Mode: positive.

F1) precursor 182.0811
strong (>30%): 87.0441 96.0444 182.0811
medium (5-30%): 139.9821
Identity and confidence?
The ion is C9H12NO3+. (p = 0.98). Eluted at 3.4 min.
Peak assignments: 182.0811 = C9H12NO3+ precursor; 96.0444 = C5H6NO+; 87.0441 = C4H7O2+
Possible structures for C9H11NO3 [M+H]+ (probability): 4-(4-oxo-1-pyridinyl)butanoic acid, O=C(O)CCCn1ccc(=O)cc1, p=37%; O=C([O-])CCC[n+]1cccc(O)c1 (in silico), p=3%; not listed, p=60%

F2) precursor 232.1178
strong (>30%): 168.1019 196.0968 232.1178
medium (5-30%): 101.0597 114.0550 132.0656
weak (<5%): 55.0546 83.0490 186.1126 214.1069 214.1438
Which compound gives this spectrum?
Likely formula C10H17NO5 ([M+H]+, ion C10H18NO5+). (p = 0.99). Eluted at 3.6 min.
Peak assignments: 232.1178 = C10H18NO5+ precursor; 214.1069 = C10H16NO4+; 196.0968 = C10H14NO3+; 186.1126 = C9H16NO3+; 168.1019 = C9H14NO2+; 132.0656 = C5H10NO3+; 114.0550 = C5H8NO2+; 101.0597 = C5H9O2+; 83.0490 = C5H7O+; 55.0546 = C4H7+
Possible structures for C10H17NO5 [M+H]+ (probability): O=C(O)CCCCN1CC(O)CC1C(=O)O (in silico), p=17%; O=C(O)CCCCN1CC(=O)C(O)C1CO, p=4%; not listed, p=79%

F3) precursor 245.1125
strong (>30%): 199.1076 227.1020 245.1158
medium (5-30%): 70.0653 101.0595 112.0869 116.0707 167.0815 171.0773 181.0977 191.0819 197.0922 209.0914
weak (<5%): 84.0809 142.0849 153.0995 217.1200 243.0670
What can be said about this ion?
Unassigned. Eluted at 3.3 min.

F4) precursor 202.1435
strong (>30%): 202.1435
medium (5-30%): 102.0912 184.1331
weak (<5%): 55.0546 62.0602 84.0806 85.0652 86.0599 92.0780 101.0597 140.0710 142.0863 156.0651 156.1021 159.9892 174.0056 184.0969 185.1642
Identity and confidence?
Likely formula C10H19NO3 ([M+H]+, ion C10H20NO3+). (p = 0.89). Eluted at 3.7 min.
Peak assignments: 202.1435 = C10H20NO3+ precursor; 184.1331 = C10H18NO2+; 156.1021 = C8H14NO2+; 142.0863 = C7H12NO2+; 140.0710 = C7H10NO2+; 102.0912 = C5H12NO+; 101.0597 = C5H9O2+; 86.0599 = C4H8NO+; 85.0652 = C5H9O+; 84.0806 = C5H10N+; 62.0602 = C2H8NO+; 55.0546 = C4H7+

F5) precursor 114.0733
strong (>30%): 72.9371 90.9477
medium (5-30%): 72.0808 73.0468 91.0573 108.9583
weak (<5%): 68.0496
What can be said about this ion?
No confident match or formula. Eluted at 3.9 min.

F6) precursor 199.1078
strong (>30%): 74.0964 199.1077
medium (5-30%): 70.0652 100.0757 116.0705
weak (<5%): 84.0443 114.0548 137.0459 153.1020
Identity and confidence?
Likely formula C9H14N2O3 ([M+H]+, ion C9H15N2O3+). (p = 0.72). Eluted at 3.8 min.
Peak assignments: 199.1077 = C9H15N2O3+ precursor; 153.1020 = C8H13N2O+; 116.0705 = C5H10NO2+; 114.0548 = C5H8NO2+; 100.0757 = C5H10NO+; 84.0443 = C4H6NO+; 74.0964 = C4H12N+; 70.0652 = C4H8N+

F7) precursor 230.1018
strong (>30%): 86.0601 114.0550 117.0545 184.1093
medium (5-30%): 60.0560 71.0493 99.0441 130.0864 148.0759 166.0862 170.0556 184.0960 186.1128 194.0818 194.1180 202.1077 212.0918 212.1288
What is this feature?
Best ion formula, uncertain: C10H16NO5+. Another ion of the same compound would help confirm this. (p = 0.81). Eluted at 3.8 min.
Peak assignments: 212.0918 = C10H14NO4+; 202.1077 = C9H16NO4+; 194.0818 = C10H12NO3+; 184.0960 = C9H14NO3+; 166.0862 = C9H12NO2+; 148.0759 = C9H10NO+; 130.0864 = C6H12NO2+; 117.0545 = C5H9O3+; 114.0550 = C5H8NO2+; 99.0441 = C5H7O2+; 86.0601 = C4H8NO+; 71.0493 = C4H7O+

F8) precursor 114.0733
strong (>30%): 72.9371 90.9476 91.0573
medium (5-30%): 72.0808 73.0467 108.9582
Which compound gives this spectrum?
No confident match or formula. Eluted at 3.7 min.

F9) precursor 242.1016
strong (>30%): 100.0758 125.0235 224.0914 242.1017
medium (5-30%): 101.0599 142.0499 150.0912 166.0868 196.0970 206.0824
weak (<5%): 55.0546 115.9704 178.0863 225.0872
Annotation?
Likely formula C11H15NO5 ([M+H]+, ion C11H16NO5+). (p = 0.95). Eluted at 3.4 min.
Peak assignments: 242.1017 = C11H16NO5+ precursor; 224.0914 = C11H14NO4+; 196.0970 = C10H14NO3+; 178.0863 = C10H12NO2+; 166.0868 = C9H12NO2+; 150.0912 = C9H12NO+; 142.0499 = C6H8NO3+; 125.0235 = C6H5O3+; 101.0599 = C5H9O2+; 100.0758 = C5H10NO+; 55.0546 = C4H7+

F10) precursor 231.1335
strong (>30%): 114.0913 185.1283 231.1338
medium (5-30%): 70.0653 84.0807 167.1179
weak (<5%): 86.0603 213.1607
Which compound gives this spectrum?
Likely formula C10H18N2O4 ([M+H]+, ion C10H19N2O4+). Class: Carboxylic acids and derivatives. (p = 0.82). Eluted at 3.7 min.
Peak assignments: 231.1338 = C10H19N2O4+ precursor; 185.1283 = C9H17N2O2+; 167.1179 = C9H15N2O+; 114.0913 = C6H12NO+; 86.0603 = C4H8NO+; 84.0807 = C5H10N+; 70.0653 = C4H8N+

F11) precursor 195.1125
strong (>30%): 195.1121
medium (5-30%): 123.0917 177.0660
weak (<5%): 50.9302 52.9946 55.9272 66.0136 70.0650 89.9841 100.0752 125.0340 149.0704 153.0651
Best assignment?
The ion is C10H15N2O2+. (p = 0.99). Eluted at 3.5 min.
Peak assignments: 195.1121 = C10H15N2O2+ precursor; 153.0651 = C7H9N2O2+; 149.0704 = C8H9N2O+; 125.0340 = C5H5N2O2+; 123.0917 = C7H11N2+; 100.0752 = C5H10NO+; 70.0650 = C4H8N+

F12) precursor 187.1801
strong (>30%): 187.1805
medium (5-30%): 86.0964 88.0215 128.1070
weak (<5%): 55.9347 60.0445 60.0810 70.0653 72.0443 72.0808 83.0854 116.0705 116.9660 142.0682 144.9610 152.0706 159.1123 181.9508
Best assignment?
The ion is C10H23N2O+. (p = 0.94). Eluted at 3.7 min.
Peak assignments: 187.1805 = C10H23N2O+ precursor; 128.1070 = C7H14NO+; 86.0964 = C5H12N+; 83.0854 = C6H11+; 72.0808 = C4H10N+; 72.0443 = C3H6NO+; 70.0653 = C4H8N+; 60.0810 = C3H10N+; 60.0445 = C2H6NO+

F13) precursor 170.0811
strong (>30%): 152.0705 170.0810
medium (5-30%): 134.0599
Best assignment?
C8H11NO3, seen as [M+H]+; assigned to pyridoxine, Cc1ncc(CO)c(CO)c1O. Class: Pyridines and derivatives. (p = 0.90). Eluted at 3.4 min.
Peak assignments: 170.0810 = C8H12NO3+ precursor; 152.0705 = C8H10NO2+; 134.0599 = C8H8NO+
Possible structures for C8H11NO3 [M+H]+ (probability): pyridoxine, Cc1ncc(CO)c(CO)c1O, p=90%; not listed, p=10%

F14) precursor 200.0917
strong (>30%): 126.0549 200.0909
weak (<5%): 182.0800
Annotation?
Likely formula C9H13NO4 ([M+H]+, ion C9H14NO4+). (p = 0.71). Eluted at 3.5 min.
Peak assignments: 200.0909 = C9H14NO4+ precursor; 126.0549 = C6H8NO2+

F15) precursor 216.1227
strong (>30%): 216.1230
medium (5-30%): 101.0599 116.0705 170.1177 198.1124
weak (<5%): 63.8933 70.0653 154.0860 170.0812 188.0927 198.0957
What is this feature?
Likely formula C10H17NO4 ([M+H]+, ion C10H18NO4+). (p = 0.98). Eluted at 3.8 min.
Peak assignments: 216.1230 = C10H18NO4+ precursor; 198.1124 = C10H16NO3+; 188.0927 = C8H14NO4+; 170.1177 = C9H16NO2+; 170.0812 = C8H12NO3+; 154.0860 = C8H12NO2+; 116.0705 = C5H10NO2+; 101.0599 = C5H9O2+; 70.0653 = C4H8N+
Possible structures for C10H17NO4 [M+H]+ (probability): CC(C)C(C(=O)O)N1CCCC1C(=O)O, p=14%; O=C(O)CCCCN1CCCC1C(=O)O (in silico), p=4%; not listed, p=82%

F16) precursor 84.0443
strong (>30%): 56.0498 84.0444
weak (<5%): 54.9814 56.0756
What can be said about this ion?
Likely formula C4H5NO ([M+H]+, ion C4H6NO+). (p = 0.92). Eluted at 3.5 min.
Peak assignments: 84.0444 = C4H6NO+ precursor; 56.0498 = C3H6N+
Possible structures for C4H5NO [M+H]+ (probability): 3-methylideneazetidin-2-one, C=C1CNC1=O, p=8%; allyl isocyanate, C=CCN=C=O, p=4%; 3-ethenylaziridin-2-one, C=CC1NC1=O, p=3%; not listed, p=85%

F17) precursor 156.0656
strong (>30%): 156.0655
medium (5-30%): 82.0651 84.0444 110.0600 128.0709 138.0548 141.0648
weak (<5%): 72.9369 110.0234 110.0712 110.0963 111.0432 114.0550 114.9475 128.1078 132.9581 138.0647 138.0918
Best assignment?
The ion is C7H10NO3+. (p = 1.00). Eluted at 3.3 min.
Peak assignments: 156.0655 = C7H10NO3+ precursor; 138.0548 = C7H8NO2+; 128.0709 = C6H10NO2+; 114.0550 = C5H8NO2+; 111.0432 = C6H7O2+; 110.0600 = C6H8NO+; 110.0234 = C5H4NO2+; 84.0444 = C4H6NO+; 82.0651 = C5H8N+
Possible structures (probability): allomethadione, C=CCN1C(=O)OC(C)C1=O as [M+H]+, p=30%; 4-amino-5,6-dioxoheptanoic acid, CC(=O)C(=O)C(N)CCC(=O)O as [M+H-H2O]+, p=26%; 1-(2-hydroxyethyl)-5-oxopyrrolidine-2-carboxylic acid, O=C(O)C1CCC(=O)N1CCO as [M+H-H2O]+, p=5%; CC(=O)C(=O)NCCCC(=O)O as [M+H-H2O]+ (in silico), p=4%; not listed, p=35%

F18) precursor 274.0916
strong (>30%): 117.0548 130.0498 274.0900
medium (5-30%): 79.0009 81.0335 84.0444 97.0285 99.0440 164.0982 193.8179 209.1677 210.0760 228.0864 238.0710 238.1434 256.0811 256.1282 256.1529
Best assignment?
The ion is C11H16NO7+. Class: Carboxylic acids and derivatives. (p = 0.99). Eluted at 3.7 min.
Peak assignments: 274.0900 = C11H16NO7+ precursor; 256.0811 = C11H14NO6+; 238.0710 = C11H12NO5+; 228.0864 = C10H14NO5+; 210.0760 = C10H12NO4+; 130.0498 = C5H8NO3+; 117.0548 = C5H9O3+; 99.0440 = C5H7O2+; 97.0285 = C5H5O2+; 84.0444 = C4H6NO+; 81.0335 = C5H5O+

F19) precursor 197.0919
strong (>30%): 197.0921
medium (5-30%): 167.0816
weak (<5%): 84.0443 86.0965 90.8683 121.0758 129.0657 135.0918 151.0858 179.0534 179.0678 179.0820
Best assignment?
The ion is C9H13N2O3+. (p = 1.00). Eluted at 3.9 min.
Peak assignments: 197.0921 = C9H13N2O3+ precursor; 179.0820 = C9H11N2O2+; 167.0816 = C8H11N2O2+; 151.0858 = C8H11N2O+; 135.0918 = C8H11N2+; 129.0657 = C5H9N2O2+; 121.0758 = C7H9N2+; 84.0443 = C4H6NO+

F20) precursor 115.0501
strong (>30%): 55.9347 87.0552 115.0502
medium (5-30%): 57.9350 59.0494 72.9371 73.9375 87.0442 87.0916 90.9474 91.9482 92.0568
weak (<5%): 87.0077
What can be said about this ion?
Likely formula C4H6N2O2 ([M+H]+, ion C4H7N2O2+). (p = 0.97). Eluted at 3.8 min.
Peak assignments: 115.0502 = C4H7N2O2+ precursor; 87.0552 = C3H7N2O+; 59.0494 = C3H7O+
Possible structures for C4H6N2O2 [M+H]+ (probability): 2,5-Diketopiperazine, OC1=NCC(O)=NC1, p=7%; Dioxy-creatinine, CN1CC(O)=NC1=O, p=7%; not listed, p=86%

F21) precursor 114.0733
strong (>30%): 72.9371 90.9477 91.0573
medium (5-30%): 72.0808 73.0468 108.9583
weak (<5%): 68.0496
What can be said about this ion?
Unknown. Eluted at 3.8 min.

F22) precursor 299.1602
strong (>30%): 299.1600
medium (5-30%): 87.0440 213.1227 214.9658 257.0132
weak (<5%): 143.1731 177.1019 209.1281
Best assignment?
Unassigned. Eluted at 3.5 min.

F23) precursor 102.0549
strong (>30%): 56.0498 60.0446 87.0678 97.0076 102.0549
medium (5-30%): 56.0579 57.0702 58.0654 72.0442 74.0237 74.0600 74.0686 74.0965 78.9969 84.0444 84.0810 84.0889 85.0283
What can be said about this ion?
The ion is C4H8NO2+. (p = 1.00). Eluted at 3.6 min.
Peak assignments: 102.0549 = C4H8NO2+ precursor; 85.0283 = C4H5O2+; 84.0444 = C4H6NO+; 74.0600 = C3H8NO+; 74.0237 = C2H4NO2+; 72.0442 = C3H6NO+; 60.0446 = C2H6NO+; 58.0654 = C3H8N+; 56.0498 = C3H6N+

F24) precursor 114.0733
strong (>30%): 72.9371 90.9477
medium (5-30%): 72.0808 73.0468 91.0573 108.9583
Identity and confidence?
No annotation. Eluted at 3.5 min.

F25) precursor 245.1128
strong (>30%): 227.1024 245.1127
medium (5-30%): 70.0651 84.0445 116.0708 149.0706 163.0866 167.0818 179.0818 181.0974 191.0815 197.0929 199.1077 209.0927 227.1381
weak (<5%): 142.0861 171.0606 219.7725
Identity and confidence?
The ion is C10H17N2O5+. (p = 0.99). Eluted at 3.4 min.
Peak assignments: 245.1127 = C10H17N2O5+ precursor; 227.1024 = C10H15N2O4+; 209.0927 = C10H13N2O3+; 199.1077 = C9H15N2O3+; 197.0929 = C9H13N2O3+; 191.0815 = C10H11N2O2+; 181.0974 = C9H13N2O2+; 179.0818 = C9H11N2O2+; 167.0818 = C8H11N2O2+; 163.0866 = C9H11N2O+; 149.0706 = C8H9N2O+; 142.0861 = C7H12NO2+; 116.0708 = C5H10NO2+; 84.0445 = C4H6NO+; 70.0651 = C4H8N+
Possible structures for C10H16N2O5 [M+H]+ (probability): Glu-Pro, NC(CCC(=O)O)C(=O)N1CCCC1C(=O)O, p=24%; not listed, p=76%

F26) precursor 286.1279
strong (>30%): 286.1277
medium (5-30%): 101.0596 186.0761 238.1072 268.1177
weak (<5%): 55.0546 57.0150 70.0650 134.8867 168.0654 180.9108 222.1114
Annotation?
C13H20NO6+ fits the precursor and fragments; [M+H]+ of C13H19NO6. Structure not assigned. Eluted at 3.3 min.
Peak assignments: 286.1277 = C13H20NO6+ precursor; 268.1177 = C13H18NO5+; 238.1072 = C12H16NO4+; 186.0761 = C8H12NO4+; 168.0654 = C8H10NO3+; 101.0596 = C5H9O2+; 70.0650 = C4H8N+; 55.0546 = C4H7+

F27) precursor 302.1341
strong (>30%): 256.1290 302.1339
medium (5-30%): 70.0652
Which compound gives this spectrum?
Likely formula C12H19N3O6 ([M+H]+, ion C12H20N3O6+). Class: Carboxylic acids and derivatives. (p = 0.79). Eluted at 3.7 min.
Peak assignments: 302.1339 = C12H20N3O6+ precursor; 256.1290 = C11H18N3O4+; 70.0652 = C4H8N+

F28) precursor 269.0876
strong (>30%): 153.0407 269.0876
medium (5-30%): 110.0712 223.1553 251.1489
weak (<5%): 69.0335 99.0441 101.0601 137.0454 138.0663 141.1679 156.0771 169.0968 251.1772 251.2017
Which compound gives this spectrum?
Likely formula C10H12N4O5 ([M+H]+, ion C10H13N4O5+). (p = 0.85). Eluted at 3.4 min.
Peak assignments: 269.0876 = C10H13N4O5+ precursor; 169.0968 = C8H13N2O2+; 156.0771 = C6H10N3O2+; 153.0407 = C5H5N4O2+; 138.0663 = C6H8N3O+; 137.0454 = C5H5N4O+; 110.0712 = C5H8N3+; 101.0601 = C5H9O2+; 99.0441 = C5H7O2+; 69.0335 = C4H5O+

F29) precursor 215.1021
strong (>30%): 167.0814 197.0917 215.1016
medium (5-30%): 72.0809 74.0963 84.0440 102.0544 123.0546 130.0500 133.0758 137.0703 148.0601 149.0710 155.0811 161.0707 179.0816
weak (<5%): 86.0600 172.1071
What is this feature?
Likely formula C9H14N2O4 ([M+H]+, ion C9H15N2O4+). (p = 0.96). Eluted at 3.8 min.
Peak assignments: 215.1016 = C9H15N2O4+ precursor; 197.0917 = C9H13N2O3+; 179.0816 = C9H11N2O2+; 167.0814 = C8H11N2O2+; 161.0707 = C9H9N2O+; 155.0811 = C7H11N2O2+; 149.0710 = C8H9N2O+; 148.0601 = C5H10NO4+; 137.0703 = C7H9N2O+; 133.0758 = C8H9N2+; 130.0500 = C5H8NO3+; 123.0546 = C6H7N2O+; 102.0544 = C4H8NO2+; 86.0600 = C4H8NO+; 84.0440 = C4H6NO+; 74.0963 = C4H12N+; 72.0809 = C4H10N+

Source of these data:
Sample origin: Homo sapiens
This injection: extract: wet; material: stool; method: LC-MS/MS positive, data-dependent MS2 setting IE1; treatment: vegan diet
Title: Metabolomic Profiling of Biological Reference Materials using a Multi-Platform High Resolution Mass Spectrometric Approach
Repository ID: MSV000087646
